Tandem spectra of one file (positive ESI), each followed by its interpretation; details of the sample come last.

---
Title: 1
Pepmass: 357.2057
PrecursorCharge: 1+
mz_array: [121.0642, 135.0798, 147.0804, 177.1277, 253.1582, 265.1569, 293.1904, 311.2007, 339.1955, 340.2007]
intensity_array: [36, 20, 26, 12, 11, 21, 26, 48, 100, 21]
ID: Composition C22H29O4+; not identified further. Confidence 1.00. Retention 4.1 min.
Peak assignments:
  121.0642 C8H9O+
  135.0798 C9H11O+
  147.0804 C10H11O+
  177.1277 C12H17O+
  253.1582 C18H21O+
  293.1904 C21H25O+ loss of CH2O2 + H2O
  311.2007 C21H27O2+ loss of CH2O2
  339.1955 C22H27O3+ loss of H2O

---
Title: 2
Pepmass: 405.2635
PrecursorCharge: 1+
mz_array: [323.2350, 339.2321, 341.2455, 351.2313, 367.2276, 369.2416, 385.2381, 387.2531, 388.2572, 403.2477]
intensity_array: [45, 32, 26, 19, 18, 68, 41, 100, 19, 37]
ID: Composition C24H37O5+; not identified further. Likely class: Steroids and steroid derivatives. Confidence 0.99. Retention 4.0 min.
Peak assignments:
  323.2350 C23H31O+ loss of CH6O4
  339.2321 C23H31O2+ loss of CH6O3
  341.2455 C23H33O2+ loss of CH2O2 + H2O
  351.2313 C24H31O2+ loss of 3 H2O
  369.2416 C24H33O3+ loss of 2 H2O
  387.2531 C24H35O4+ loss of H2O

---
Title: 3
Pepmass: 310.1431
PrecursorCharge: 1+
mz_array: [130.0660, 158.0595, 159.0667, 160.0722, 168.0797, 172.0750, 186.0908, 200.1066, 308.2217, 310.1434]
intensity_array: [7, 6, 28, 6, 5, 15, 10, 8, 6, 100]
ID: Composition C19H20NO3+; not identified further. Confidence 0.94. Retention 3.8 min.
Candidates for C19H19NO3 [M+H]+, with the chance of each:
  O=c1cc(CCCCc2ccc(O)c(O)c2)[nH]c2ccccc12 (in silico), p=10%
  none of these, p=90%
Peak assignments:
  158.0595 C10H8NO+
  159.0667 C10H9NO+•
  168.0797 C12H10N+
  172.0750 C11H10NO+
  186.0908 C12H12NO+
  200.1066 C13H14NO+
  310.1434 C19H20NO3+ (precursor)

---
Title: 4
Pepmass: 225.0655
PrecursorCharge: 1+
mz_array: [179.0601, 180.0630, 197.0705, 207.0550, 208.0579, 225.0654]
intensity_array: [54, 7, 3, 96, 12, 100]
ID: Composition C13H9N2O2+; not identified further. Likely class: Diazanaphthalenes. Confidence 1.00. Retention 3.9 min.
Peak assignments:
  179.0601 C12H7N2+ loss of CH2O2
  207.0550 C13H7N2O+ loss of H2O
  225.0654 C13H9N2O2+ (precursor)

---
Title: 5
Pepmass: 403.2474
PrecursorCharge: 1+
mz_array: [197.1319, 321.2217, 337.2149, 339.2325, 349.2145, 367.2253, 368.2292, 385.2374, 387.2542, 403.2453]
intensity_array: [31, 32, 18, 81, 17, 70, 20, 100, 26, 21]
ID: Composition C24H35O5+; not identified further. Confidence 1.00. Retention 3.9 min.
Peak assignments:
  197.1319 C15H17+
  321.2217 C23H29O+ loss of CH6O4
  337.2149 C23H29O2+ loss of CH6O3
  339.2325 C23H31O2+ loss of CH2O2 + H2O
  349.2145 C24H29O2+ loss of 3 H2O
  367.2253 C24H31O3+ loss of 2 H2O
  385.2374 C24H33O4+ loss of H2O
  403.2453 C24H35O5+ (precursor)

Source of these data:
Sample origin: Homo sapiens
Acquired on: maXis
Study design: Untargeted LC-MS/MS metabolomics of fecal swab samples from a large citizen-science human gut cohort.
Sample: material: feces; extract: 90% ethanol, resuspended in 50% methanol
Project: AmericanGut3K dataset
